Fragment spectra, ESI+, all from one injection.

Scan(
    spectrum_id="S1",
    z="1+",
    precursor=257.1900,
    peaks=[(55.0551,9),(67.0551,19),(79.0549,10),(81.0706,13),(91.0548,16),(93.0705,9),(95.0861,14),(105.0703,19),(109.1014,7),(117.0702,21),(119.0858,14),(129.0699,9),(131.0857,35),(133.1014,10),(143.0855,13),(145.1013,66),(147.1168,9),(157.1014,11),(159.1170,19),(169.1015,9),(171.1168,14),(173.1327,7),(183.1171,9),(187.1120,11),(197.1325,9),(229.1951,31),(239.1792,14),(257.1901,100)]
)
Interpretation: The ion is C18H25O+. Energy setting: 27.5.
Peak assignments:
257.1901: C18H25O+ (precursor)
239.1792: C18H23+ (loss of H2O)
229.1951: C17H25+ (loss of CO)
197.1325: C15H17+ (loss of C3H8O)
187.1120: C13H15O+ (loss of C5H10)
183.1171: C14H15+ (loss of C4H10O)
173.1327: C13H17+ (loss of C5H8O)
171.1168: C13H15+ (loss of C5H10O)
169.1015: C13H13+ (loss of C5H12O)
159.1170: C12H15+ (loss of C6H10O)
157.1014: C12H13+
147.1168: C11H15+
145.1013: C11H13+
143.0855: C11H11+
133.1014: C10H13+
131.0857: C10H11+
129.0699: C10H9+
119.0858: C9H11+
117.0702: C9H9+
109.1014: C8H13+
105.0703: C8H9+
95.0861: C7H11+
93.0705: C7H9+
91.0548: C7H7+
81.0706: C6H9+
79.0549: C6H7+
67.0551: C5H7+
55.0551: C4H7+

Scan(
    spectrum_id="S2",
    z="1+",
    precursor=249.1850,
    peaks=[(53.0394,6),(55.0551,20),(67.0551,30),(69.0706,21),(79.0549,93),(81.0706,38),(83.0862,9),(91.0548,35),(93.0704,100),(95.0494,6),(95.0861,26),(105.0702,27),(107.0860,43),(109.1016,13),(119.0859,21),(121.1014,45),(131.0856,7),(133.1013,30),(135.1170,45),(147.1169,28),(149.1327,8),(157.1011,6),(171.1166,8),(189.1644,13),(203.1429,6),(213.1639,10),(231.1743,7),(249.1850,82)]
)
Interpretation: The ion is C16H25O2+. Energy setting: 27.5.
Peak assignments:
249.1850: C16H25O2+ (precursor)
231.1743: C16H23O+ (loss of H2O)
213.1639: C16H21+ (loss of 2 H2O)
203.1429: C14H19O+ (loss of C2H6O)
189.1644: C14H21+ (loss of C2H4O2)
171.1166: C13H15+ (loss of C3H10O2)
149.1327: C11H17+
147.1169: C11H15+
135.1170: C10H15+
133.1013: C10H13+
131.0856: C10H11+
121.1014: C9H13+
119.0859: C9H11+
109.1016: C8H13+
107.0860: C8H11+
105.0702: C8H9+
95.0861: C7H11+
95.0494: C6H7O+
93.0704: C7H9+
91.0548: C7H7+
83.0862: C6H11+
81.0706: C6H9+
79.0549: C6H7+
69.0706: C5H9+
67.0551: C5H7+
55.0551: C4H7+
53.0394: C4H5+

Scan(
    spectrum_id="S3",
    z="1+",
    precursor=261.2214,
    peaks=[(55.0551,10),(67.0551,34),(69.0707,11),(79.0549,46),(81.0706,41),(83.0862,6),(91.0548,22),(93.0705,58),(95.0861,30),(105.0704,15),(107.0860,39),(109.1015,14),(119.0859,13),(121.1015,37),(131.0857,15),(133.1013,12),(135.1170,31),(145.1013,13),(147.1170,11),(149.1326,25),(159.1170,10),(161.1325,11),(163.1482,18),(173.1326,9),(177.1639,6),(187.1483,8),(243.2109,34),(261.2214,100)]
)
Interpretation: The ion is C18H29O+. Energy setting: 27.5.
Peak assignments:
261.2214: C18H29O+ (precursor)
243.2109: C18H27+ (loss of H2O)
187.1483: C14H19+ (loss of C4H10O)
177.1639: C13H21+ (loss of C5H8O)
173.1326: C13H17+ (loss of C5H12O)
163.1482: C12H19+ (loss of C6H10O)
161.1325: C12H17+
159.1170: C12H15+
149.1326: C11H17+
147.1170: C11H15+
145.1013: C11H13+
135.1170: C10H15+
133.1013: C10H13+
131.0857: C10H11+
121.1015: C9H13+
119.0859: C9H11+
109.1015: C8H13+
107.0860: C8H11+
105.0704: C8H9+
95.0861: C7H11+
93.0705: C7H9+
91.0548: C7H7+
83.0862: C6H11+
81.0706: C6H9+
79.0549: C6H7+
69.0707: C5H9+
67.0551: C5H7+
55.0551: C4H7+

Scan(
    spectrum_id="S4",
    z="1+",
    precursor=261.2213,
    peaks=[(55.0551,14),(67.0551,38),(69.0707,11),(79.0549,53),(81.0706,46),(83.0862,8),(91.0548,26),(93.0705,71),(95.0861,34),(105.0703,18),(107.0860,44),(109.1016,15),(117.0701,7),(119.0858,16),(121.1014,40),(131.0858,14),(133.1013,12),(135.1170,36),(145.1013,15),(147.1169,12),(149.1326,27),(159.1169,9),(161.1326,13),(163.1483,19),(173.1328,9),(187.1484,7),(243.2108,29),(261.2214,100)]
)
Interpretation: The ion is C18H29O+. Energy setting: 27.5.
Peak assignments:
261.2214: C18H29O+ (precursor)
243.2108: C18H27+ (loss of H2O)
187.1484: C14H19+ (loss of C4H10O)
173.1328: C13H17+ (loss of C5H12O)
163.1483: C12H19+ (loss of C6H10O)
161.1326: C12H17+
159.1169: C12H15+
149.1326: C11H17+
147.1169: C11H15+
145.1013: C11H13+
135.1170: C10H15+
133.1013: C10H13+
131.0858: C10H11+
121.1014: C9H13+
119.0858: C9H11+
117.0701: C9H9+
109.1016: C8H13+
107.0860: C8H11+
105.0703: C8H9+
95.0861: C7H11+
93.0705: C7H9+
91.0548: C7H7+
83.0862: C6H11+
81.0706: C6H9+
79.0549: C6H7+
69.0707: C5H9+
67.0551: C5H7+
55.0551: C4H7+

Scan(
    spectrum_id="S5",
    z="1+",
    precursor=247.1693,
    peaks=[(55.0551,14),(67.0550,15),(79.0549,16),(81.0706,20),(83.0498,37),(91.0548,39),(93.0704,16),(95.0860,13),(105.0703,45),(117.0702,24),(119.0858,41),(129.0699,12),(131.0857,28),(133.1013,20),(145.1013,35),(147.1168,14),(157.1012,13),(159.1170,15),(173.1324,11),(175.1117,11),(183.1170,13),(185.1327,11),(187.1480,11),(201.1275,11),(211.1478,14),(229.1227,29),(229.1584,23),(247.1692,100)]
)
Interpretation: The ion is C16H23O2+. Energy setting: 27.5.
Peak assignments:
247.1692: C16H23O2+ (precursor)
229.1584: C16H21O+ (loss of H2O)
211.1478: C16H19+ (loss of 2 H2O)
201.1275: C14H17O+ (loss of C2H6O)
187.1480: C14H19+ (loss of C2H4O2)
185.1327: C14H17+ (loss of C2H6O2)
183.1170: C14H15+ (loss of C2H8O2)
175.1117: C12H15O+ (loss of C4H8O)
173.1324: C13H17+ (loss of C3H6O2)
159.1170: C12H15+ (loss of C4H8O2)
157.1012: C12H13+ (loss of C4H10O2)
147.1168: C11H15+
145.1013: C11H13+
133.1013: C10H13+
131.0857: C10H11+
129.0699: C10H9+
119.0858: C9H11+
117.0702: C9H9+
105.0703: C8H9+
95.0860: C7H11+
93.0704: C7H9+
91.0548: C7H7+
83.0498: C5H7O+
81.0706: C6H9+
79.0549: C6H7+
67.0550: C5H7+
55.0551: C4H7+

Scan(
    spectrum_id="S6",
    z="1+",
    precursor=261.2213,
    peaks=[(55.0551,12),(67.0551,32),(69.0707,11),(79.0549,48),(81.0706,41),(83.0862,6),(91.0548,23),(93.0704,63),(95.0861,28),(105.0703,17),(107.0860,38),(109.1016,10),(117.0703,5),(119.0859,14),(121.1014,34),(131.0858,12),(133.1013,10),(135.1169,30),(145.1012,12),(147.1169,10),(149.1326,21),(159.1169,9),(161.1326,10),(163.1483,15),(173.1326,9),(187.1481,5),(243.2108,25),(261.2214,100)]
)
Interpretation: The ion is C18H29O+. Energy setting: 27.5.
Peak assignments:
261.2214: C18H29O+ (precursor)
243.2108: C18H27+ (loss of H2O)
187.1481: C14H19+ (loss of C4H10O)
173.1326: C13H17+ (loss of C5H12O)
163.1483: C12H19+ (loss of C6H10O)
161.1326: C12H17+
159.1169: C12H15+
149.1326: C11H17+
147.1169: C11H15+
145.1012: C11H13+
135.1169: C10H15+
133.1013: C10H13+
131.0858: C10H11+
121.1014: C9H13+
119.0859: C9H11+
117.0703: C9H9+
109.1016: C8H13+
107.0860: C8H11+
105.0703: C8H9+
95.0861: C7H11+
93.0704: C7H9+
91.0548: C7H7+
83.0862: C6H11+
81.0706: C6H9+
79.0549: C6H7+
69.0707: C5H9+
67.0551: C5H7+
55.0551: C4H7+

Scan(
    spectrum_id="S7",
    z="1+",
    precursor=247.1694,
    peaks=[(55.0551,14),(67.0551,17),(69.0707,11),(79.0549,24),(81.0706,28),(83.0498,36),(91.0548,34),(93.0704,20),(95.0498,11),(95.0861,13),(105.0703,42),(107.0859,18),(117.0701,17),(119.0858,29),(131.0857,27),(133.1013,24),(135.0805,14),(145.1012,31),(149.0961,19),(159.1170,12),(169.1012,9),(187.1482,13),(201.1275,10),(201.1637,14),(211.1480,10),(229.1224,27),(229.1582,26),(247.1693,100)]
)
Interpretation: The ion is C16H23O2+. Energy setting: 27.5.
Peak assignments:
247.1693: C16H23O2+ (precursor)
211.1480: C16H19+ (loss of 2 H2O)
201.1637: C15H21+ (loss of CH2O2)
201.1275: C14H17O+ (loss of C2H6O)
187.1482: C14H19+ (loss of C2H4O2)
169.1012: C13H13+ (loss of C3H10O2)
159.1170: C12H15+ (loss of C4H8O2)
149.0961: C10H13O+ (loss of C6H10O)
145.1012: C11H13+
135.0805: C9H11O+
133.1013: C10H13+
131.0857: C10H11+
119.0858: C9H11+
117.0701: C9H9+
107.0859: C8H11+
105.0703: C8H9+
95.0861: C7H11+
95.0498: C6H7O+
93.0704: C7H9+
91.0548: C7H7+
83.0498: C5H7O+
81.0706: C6H9+
79.0549: C6H7+
69.0707: C5H9+
67.0551: C5H7+
55.0551: C4H7+

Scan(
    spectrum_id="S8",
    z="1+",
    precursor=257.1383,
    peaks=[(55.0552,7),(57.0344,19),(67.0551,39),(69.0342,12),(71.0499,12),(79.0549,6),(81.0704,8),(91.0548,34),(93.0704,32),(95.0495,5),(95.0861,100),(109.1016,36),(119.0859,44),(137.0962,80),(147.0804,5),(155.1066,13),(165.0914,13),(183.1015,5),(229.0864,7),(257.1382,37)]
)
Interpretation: C13H21O5+; most likely C13H20O5 as [M+H]+. No structure assigned. Energy setting: 27.5.
Peak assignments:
257.1382: C13H21O5+ (precursor)
183.1015: C10H15O3+ (loss of C3H6O2)
165.0914: C10H13O2+ (loss of C3H8O3)
155.1066: C9H15O2+
147.0804: C10H11O+
137.0962: C9H13O+
119.0859: C9H11+
109.1016: C8H13+
95.0861: C7H11+
95.0495: C6H7O+
93.0704: C7H9+
91.0548: C7H7+
81.0704: C6H9+
79.0549: C6H7+
71.0499: C4H7O+
69.0342: C4H5O+
67.0551: C5H7+
57.0344: C3H5O+
55.0552: C4H7+

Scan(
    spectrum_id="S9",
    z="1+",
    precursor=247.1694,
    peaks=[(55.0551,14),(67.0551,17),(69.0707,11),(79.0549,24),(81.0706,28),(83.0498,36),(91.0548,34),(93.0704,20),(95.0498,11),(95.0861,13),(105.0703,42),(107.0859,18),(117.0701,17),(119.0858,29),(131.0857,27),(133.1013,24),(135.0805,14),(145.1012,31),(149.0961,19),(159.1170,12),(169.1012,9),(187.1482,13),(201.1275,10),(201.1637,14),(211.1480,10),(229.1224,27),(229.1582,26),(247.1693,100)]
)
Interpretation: The ion is C16H23O2+. Energy setting: 27.5.
Peak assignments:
247.1693: C16H23O2+ (precursor)
211.1480: C16H19+ (loss of 2 H2O)
201.1637: C15H21+ (loss of CH2O2)
201.1275: C14H17O+ (loss of C2H6O)
187.1482: C14H19+ (loss of C2H4O2)
169.1012: C13H13+ (loss of C3H10O2)
159.1170: C12H15+ (loss of C4H8O2)
149.0961: C10H13O+ (loss of C6H10O)
145.1012: C11H13+
135.0805: C9H11O+
133.1013: C10H13+
131.0857: C10H11+
119.0858: C9H11+
117.0701: C9H9+
107.0859: C8H11+
105.0703: C8H9+
95.0861: C7H11+
95.0498: C6H7O+
93.0704: C7H9+
91.0548: C7H7+
83.0498: C5H7O+
81.0706: C6H9+
79.0549: C6H7+
69.0707: C5H9+
67.0551: C5H7+
55.0551: C4H7+

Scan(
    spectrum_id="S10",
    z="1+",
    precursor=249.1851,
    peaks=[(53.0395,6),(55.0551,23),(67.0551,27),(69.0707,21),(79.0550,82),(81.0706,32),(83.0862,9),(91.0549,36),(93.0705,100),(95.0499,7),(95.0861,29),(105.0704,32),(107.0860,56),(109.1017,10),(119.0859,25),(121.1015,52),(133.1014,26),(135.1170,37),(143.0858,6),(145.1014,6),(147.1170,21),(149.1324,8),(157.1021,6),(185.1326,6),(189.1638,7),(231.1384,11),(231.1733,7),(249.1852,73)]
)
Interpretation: The ion is C16H25O2+. Energy setting: 27.5.
Peak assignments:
249.1852: C16H25O2+ (precursor)
189.1638: C14H21+ (loss of C2H4O2)
185.1326: C14H17+ (loss of C2H8O2)
149.1324: C11H17+
147.1170: C11H15+
145.1014: C11H13+
135.1170: C10H15+
133.1014: C10H13+
121.1015: C9H13+
119.0859: C9H11+
109.1017: C8H13+
107.0860: C8H11+
105.0704: C8H9+
95.0861: C7H11+
95.0499: C6H7O+
93.0705: C7H9+
91.0549: C7H7+
83.0862: C6H11+
81.0706: C6H9+
79.0550: C6H7+
69.0707: C5H9+
67.0551: C5H7+
55.0551: C4H7+
53.0395: C4H5+

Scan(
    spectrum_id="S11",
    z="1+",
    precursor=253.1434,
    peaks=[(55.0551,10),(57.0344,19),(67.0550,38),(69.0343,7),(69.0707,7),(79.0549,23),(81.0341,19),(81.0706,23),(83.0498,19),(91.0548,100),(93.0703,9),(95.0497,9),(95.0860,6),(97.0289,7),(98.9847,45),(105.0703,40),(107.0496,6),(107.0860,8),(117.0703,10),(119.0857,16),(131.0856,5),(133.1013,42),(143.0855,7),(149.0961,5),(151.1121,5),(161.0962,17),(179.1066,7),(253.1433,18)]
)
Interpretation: The ion is C14H21O4+. Energy setting: 27.5.
Peak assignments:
253.1433: C14H21O4+ (precursor)
179.1066: C11H15O2+ (loss of C3H6O2)
161.0962: C11H13O+ (loss of C3H8O3)
151.1121: C10H15O+
149.0961: C10H13O+
143.0855: C11H11+
133.1013: C10H13+
131.0856: C10H11+
119.0857: C9H11+
117.0703: C9H9+
107.0860: C8H11+
107.0496: C7H7O+
105.0703: C8H9+
97.0289: C5H5O2+
95.0860: C7H11+
95.0497: C6H7O+
93.0703: C7H9+
91.0548: C7H7+
83.0498: C5H7O+
81.0706: C6H9+
81.0341: C5H5O+
79.0549: C6H7+
69.0707: C5H9+
69.0343: C4H5O+
67.0550: C5H7+
57.0344: C3H5O+
55.0551: C4H7+

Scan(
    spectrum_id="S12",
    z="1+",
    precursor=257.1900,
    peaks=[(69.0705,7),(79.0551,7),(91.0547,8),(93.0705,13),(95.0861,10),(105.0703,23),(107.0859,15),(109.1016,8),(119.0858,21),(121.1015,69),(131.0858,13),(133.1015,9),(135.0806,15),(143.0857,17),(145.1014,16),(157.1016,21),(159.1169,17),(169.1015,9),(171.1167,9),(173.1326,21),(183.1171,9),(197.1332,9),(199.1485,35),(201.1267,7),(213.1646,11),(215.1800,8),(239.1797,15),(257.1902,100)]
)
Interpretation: The ion is C18H25O+. Energy setting: 27.5.
Peak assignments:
257.1902: C18H25O+ (precursor)
239.1797: C18H23+ (loss of H2O)
215.1800: C16H23+ (loss of C2H2O)
213.1646: C16H21+ (loss of C2H4O)
199.1485: C15H19+ (loss of C3H6O)
197.1332: C15H17+ (loss of C3H8O)
183.1171: C14H15+ (loss of C4H10O)
173.1326: C13H17+ (loss of C5H8O)
171.1167: C13H15+ (loss of C5H10O)
169.1015: C13H13+ (loss of C5H12O)
159.1169: C12H15+ (loss of C6H10O)
157.1016: C12H13+
145.1014: C11H13+
143.0857: C11H11+
135.0806: C9H11O+
133.1015: C10H13+
131.0858: C10H11+
121.1015: C9H13+
119.0858: C9H11+
109.1016: C8H13+
107.0859: C8H11+
105.0703: C8H9+
95.0861: C7H11+
93.0705: C7H9+
91.0547: C7H7+
79.0551: C6H7+
69.0705: C5H9+

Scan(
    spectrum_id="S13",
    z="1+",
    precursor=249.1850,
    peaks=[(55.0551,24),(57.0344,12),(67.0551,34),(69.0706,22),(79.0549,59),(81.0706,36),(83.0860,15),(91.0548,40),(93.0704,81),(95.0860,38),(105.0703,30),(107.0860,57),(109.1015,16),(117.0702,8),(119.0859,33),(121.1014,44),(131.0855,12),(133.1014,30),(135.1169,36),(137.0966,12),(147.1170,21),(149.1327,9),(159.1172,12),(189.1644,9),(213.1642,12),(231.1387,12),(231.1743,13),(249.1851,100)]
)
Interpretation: The ion is C16H25O2+. Energy setting: 27.5.
Peak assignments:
249.1851: C16H25O2+ (precursor)
231.1743: C16H23O+ (loss of H2O)
213.1642: C16H21+ (loss of 2 H2O)
189.1644: C14H21+ (loss of C2H4O2)
159.1172: C12H15+ (loss of C4H10O2)
149.1327: C11H17+
147.1170: C11H15+
137.0966: C9H13O+
135.1169: C10H15+
133.1014: C10H13+
131.0855: C10H11+
121.1014: C9H13+
119.0859: C9H11+
117.0702: C9H9+
109.1015: C8H13+
107.0860: C8H11+
105.0703: C8H9+
95.0860: C7H11+
93.0704: C7H9+
91.0548: C7H7+
83.0860: C6H11+
81.0706: C6H9+
79.0549: C6H7+
69.0706: C5H9+
67.0551: C5H7+
57.0344: C3H5O+
55.0551: C4H7+

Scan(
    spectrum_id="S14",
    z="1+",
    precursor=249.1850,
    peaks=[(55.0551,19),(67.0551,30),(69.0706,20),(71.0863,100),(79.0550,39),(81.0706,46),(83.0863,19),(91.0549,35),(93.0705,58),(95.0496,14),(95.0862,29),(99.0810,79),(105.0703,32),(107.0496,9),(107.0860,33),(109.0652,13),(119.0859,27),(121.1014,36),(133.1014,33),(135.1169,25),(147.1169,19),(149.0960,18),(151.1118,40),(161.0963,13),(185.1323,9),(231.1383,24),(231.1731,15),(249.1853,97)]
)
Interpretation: The ion is C16H25O2+. Energy setting: 27.5.
Peak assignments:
249.1853: C16H25O2+ (precursor)
185.1323: C14H17+ (loss of C2H8O2)
161.0963: C11H13O+ (loss of C5H12O)
151.1118: C10H15O+ (loss of C6H10O)
149.0960: C10H13O+
147.1169: C11H15+
135.1169: C10H15+
133.1014: C10H13+
121.1014: C9H13+
119.0859: C9H11+
109.0652: C7H9O+
107.0860: C8H11+
107.0496: C7H7O+
105.0703: C8H9+
99.0810: C6H11O+
95.0862: C7H11+
95.0496: C6H7O+
93.0705: C7H9+
91.0549: C7H7+
83.0863: C6H11+
81.0706: C6H9+
79.0550: C6H7+
71.0863: C5H11+
69.0706: C5H9+
67.0551: C5H7+
55.0551: C4H7+

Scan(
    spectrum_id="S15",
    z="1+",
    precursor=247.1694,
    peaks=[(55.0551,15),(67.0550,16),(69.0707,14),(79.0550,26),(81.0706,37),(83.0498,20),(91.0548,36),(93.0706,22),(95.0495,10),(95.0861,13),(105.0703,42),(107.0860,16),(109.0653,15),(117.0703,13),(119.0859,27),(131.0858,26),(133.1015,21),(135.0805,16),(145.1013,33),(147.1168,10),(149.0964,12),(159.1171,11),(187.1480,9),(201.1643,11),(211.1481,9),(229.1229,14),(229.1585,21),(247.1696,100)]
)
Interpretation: The ion is C16H23O2+. Energy setting: 27.5.
Peak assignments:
247.1696: C16H23O2+ (precursor)
229.1585: C16H21O+ (loss of H2O)
211.1481: C16H19+ (loss of 2 H2O)
201.1643: C15H21+ (loss of CH2O2)
187.1480: C14H19+ (loss of C2H4O2)
159.1171: C12H15+ (loss of C4H8O2)
149.0964: C10H13O+ (loss of C6H10O)
147.1168: C11H15+
145.1013: C11H13+
135.0805: C9H11O+
133.1015: C10H13+
131.0858: C10H11+
119.0859: C9H11+
117.0703: C9H9+
109.0653: C7H9O+
107.0860: C8H11+
105.0703: C8H9+
95.0861: C7H11+
95.0495: C6H7O+
93.0706: C7H9+
91.0548: C7H7+
83.0498: C5H7O+
81.0706: C6H9+
79.0550: C6H7+
69.0707: C5H9+
67.0550: C5H7+
55.0551: C4H7+

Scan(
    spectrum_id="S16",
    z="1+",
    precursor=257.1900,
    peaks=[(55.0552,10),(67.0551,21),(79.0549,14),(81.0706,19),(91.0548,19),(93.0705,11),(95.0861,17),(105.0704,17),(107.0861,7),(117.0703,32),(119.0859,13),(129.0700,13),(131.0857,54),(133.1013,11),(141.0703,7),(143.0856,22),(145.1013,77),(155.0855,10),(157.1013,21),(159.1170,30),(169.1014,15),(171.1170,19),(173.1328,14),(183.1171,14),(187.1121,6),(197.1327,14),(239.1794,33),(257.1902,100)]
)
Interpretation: The ion is C18H25O+. Energy setting: 27.5.
Peak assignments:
257.1902: C18H25O+ (precursor)
239.1794: C18H23+ (loss of H2O)
197.1327: C15H17+ (loss of C3H8O)
187.1121: C13H15O+ (loss of C5H10)
183.1171: C14H15+ (loss of C4H10O)
173.1328: C13H17+ (loss of C5H8O)
171.1170: C13H15+ (loss of C5H10O)
169.1014: C13H13+ (loss of C5H12O)
159.1170: C12H15+ (loss of C6H10O)
157.1013: C12H13+
155.0855: C12H11+
145.1013: C11H13+
143.0856: C11H11+
141.0703: C11H9+
133.1013: C10H13+
131.0857: C10H11+
129.0700: C10H9+
119.0859: C9H11+
117.0703: C9H9+
107.0861: C8H11+
105.0704: C8H9+
95.0861: C7H11+
93.0705: C7H9+
91.0548: C7H7+
81.0706: C6H9+
79.0549: C6H7+
67.0551: C5H7+
55.0552: C4H7+

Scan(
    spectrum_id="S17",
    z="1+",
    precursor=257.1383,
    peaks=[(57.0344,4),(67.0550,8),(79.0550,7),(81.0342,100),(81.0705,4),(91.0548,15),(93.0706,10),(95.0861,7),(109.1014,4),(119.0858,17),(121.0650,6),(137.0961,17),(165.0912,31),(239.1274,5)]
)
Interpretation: The ion is C13H21O5+. Energy setting: 27.5.
Peak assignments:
239.1274: C13H19O4+ (loss of H2O)
165.0912: C10H13O2+ (loss of C3H8O3)
137.0961: C9H13O+
121.0650: C8H9O+
119.0858: C9H11+
109.1014: C8H13+
95.0861: C7H11+
93.0706: C7H9+
91.0548: C7H7+
81.0705: C6H9+
81.0342: C5H5O+
79.0550: C6H7+
67.0550: C5H7+
57.0344: C3H5O+

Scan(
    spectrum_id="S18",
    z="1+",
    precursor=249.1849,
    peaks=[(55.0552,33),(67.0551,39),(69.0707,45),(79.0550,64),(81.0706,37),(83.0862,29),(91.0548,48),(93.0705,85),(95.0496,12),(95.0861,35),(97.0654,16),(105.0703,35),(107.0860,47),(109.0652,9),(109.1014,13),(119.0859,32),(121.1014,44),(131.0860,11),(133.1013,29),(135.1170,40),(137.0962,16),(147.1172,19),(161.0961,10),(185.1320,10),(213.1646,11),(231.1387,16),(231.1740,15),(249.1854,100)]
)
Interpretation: The ion is C16H25O2+. Energy setting: 27.5.
Peak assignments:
249.1854: C16H25O2+ (precursor)
231.1740: C16H23O+ (loss of H2O)
213.1646: C16H21+ (loss of 2 H2O)
185.1320: C14H17+ (loss of C2H8O2)
161.0961: C11H13O+ (loss of C5H12O)
147.1172: C11H15+
137.0962: C9H13O+
135.1170: C10H15+
133.1013: C10H13+
131.0860: C10H11+
121.1014: C9H13+
119.0859: C9H11+
109.1014: C8H13+
109.0652: C7H9O+
107.0860: C8H11+
105.0703: C8H9+
97.0654: C6H9O+
95.0861: C7H11+
95.0496: C6H7O+
93.0705: C7H9+
91.0548: C7H7+
83.0862: C6H11+
81.0706: C6H9+
79.0550: C6H7+
69.0707: C5H9+
67.0551: C5H7+
55.0552: C4H7+

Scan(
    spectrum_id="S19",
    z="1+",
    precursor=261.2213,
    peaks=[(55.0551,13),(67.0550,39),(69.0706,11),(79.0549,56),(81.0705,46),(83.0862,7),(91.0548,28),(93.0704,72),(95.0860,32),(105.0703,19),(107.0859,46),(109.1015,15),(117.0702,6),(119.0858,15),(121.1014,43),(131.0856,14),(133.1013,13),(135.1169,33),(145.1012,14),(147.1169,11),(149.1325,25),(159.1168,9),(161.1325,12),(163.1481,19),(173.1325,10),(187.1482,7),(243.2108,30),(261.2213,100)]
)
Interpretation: The ion is C18H29O+. Energy setting: 27.5.
Peak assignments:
261.2213: C18H29O+ (precursor)
243.2108: C18H27+ (loss of H2O)
187.1482: C14H19+ (loss of C4H10O)
173.1325: C13H17+ (loss of C5H12O)
163.1481: C12H19+ (loss of C6H10O)
161.1325: C12H17+
159.1168: C12H15+
149.1325: C11H17+
147.1169: C11H15+
145.1012: C11H13+
135.1169: C10H15+
133.1013: C10H13+
131.0856: C10H11+
121.1014: C9H13+
119.0858: C9H11+
117.0702: C9H9+
109.1015: C8H13+
107.0859: C8H11+
105.0703: C8H9+
95.0860: C7H11+
93.0704: C7H9+
91.0548: C7H7+
83.0862: C6H11+
81.0705: C6H9+
79.0549: C6H7+
69.0706: C5H9+
67.0550: C5H7+
55.0551: C4H7+

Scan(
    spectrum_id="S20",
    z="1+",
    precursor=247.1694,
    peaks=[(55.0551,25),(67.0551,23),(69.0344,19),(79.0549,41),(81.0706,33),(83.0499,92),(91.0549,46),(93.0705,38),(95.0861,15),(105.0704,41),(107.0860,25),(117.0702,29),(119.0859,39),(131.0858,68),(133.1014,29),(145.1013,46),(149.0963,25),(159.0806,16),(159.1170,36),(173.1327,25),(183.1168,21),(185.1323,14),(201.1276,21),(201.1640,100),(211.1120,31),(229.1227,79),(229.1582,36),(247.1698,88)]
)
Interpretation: The ion is C16H23O2+. Energy setting: 27.5.
Peak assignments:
247.1698: C16H23O2+ (precursor)
201.1640: C15H21+ (loss of CH2O2)
201.1276: C14H17O+ (loss of C2H6O)
185.1323: C14H17+ (loss of C2H6O2)
183.1168: C14H15+ (loss of C2H8O2)
173.1327: C13H17+ (loss of C3H6O2)
159.1170: C12H15+ (loss of C4H8O2)
159.0806: C11H11O+ (loss of C5H12O)
149.0963: C10H13O+ (loss of C6H10O)
145.1013: C11H13+
133.1014: C10H13+
131.0858: C10H11+
119.0859: C9H11+
117.0702: C9H9+
107.0860: C8H11+
105.0704: C8H9+
95.0861: C7H11+
93.0705: C7H9+
91.0549: C7H7+
83.0499: C5H7O+
81.0706: C6H9+
79.0549: C6H7+
69.0344: C4H5O+
67.0551: C5H7+
55.0551: C4H7+

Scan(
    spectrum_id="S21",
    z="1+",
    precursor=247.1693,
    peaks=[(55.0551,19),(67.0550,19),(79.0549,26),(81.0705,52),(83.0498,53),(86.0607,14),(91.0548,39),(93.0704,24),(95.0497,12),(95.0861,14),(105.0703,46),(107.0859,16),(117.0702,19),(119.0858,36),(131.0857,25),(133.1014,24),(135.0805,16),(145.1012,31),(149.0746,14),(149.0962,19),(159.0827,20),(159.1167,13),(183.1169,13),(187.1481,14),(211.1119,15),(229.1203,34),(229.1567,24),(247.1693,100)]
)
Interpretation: The ion is C16H23O2+. Energy setting: 27.5.
Peak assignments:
247.1693: C16H23O2+ (precursor)
187.1481: C14H19+ (loss of C2H4O2)
183.1169: C14H15+ (loss of C2H8O2)
159.1167: C12H15+ (loss of C4H8O2)
149.0962: C10H13O+ (loss of C6H10O)
145.1012: C11H13+
135.0805: C9H11O+
133.1014: C10H13+
131.0857: C10H11+
119.0858: C9H11+
117.0702: C9H9+
107.0859: C8H11+
105.0703: C8H9+
95.0861: C7H11+
95.0497: C6H7O+
93.0704: C7H9+
91.0548: C7H7+
83.0498: C5H7O+
81.0705: C6H9+
79.0549: C6H7+
67.0550: C5H7+
55.0551: C4H7+

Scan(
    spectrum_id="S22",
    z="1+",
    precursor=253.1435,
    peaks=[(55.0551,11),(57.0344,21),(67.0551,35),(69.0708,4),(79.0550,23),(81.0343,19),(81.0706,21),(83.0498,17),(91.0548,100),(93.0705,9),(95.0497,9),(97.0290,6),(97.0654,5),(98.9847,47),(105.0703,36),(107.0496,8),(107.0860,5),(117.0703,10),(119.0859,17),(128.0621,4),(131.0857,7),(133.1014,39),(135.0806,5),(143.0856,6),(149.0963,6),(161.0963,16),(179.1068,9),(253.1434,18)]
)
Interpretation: The ion is C14H21O4+. Energy setting: 27.5.
Peak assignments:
253.1434: C14H21O4+ (precursor)
179.1068: C11H15O2+ (loss of C3H6O2)
161.0963: C11H13O+ (loss of C3H8O3)
149.0963: C10H13O+
143.0856: C11H11+
135.0806: C9H11O+
133.1014: C10H13+
131.0857: C10H11+
119.0859: C9H11+
117.0703: C9H9+
107.0860: C8H11+
107.0496: C7H7O+
105.0703: C8H9+
97.0654: C6H9O+
97.0290: C5H5O2+
95.0497: C6H7O+
93.0705: C7H9+
91.0548: C7H7+
83.0498: C5H7O+
81.0706: C6H9+
81.0343: C5H5O+
79.0550: C6H7+
69.0708: C5H9+
67.0551: C5H7+
57.0344: C3H5O+
55.0551: C4H7+

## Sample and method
Organism listed for the study: Raphanus sativus
Mass spectrometer: Q Exactive
Dataset: Reference metabolome of Raphanus sativus, several tissues, redundant spectra removed
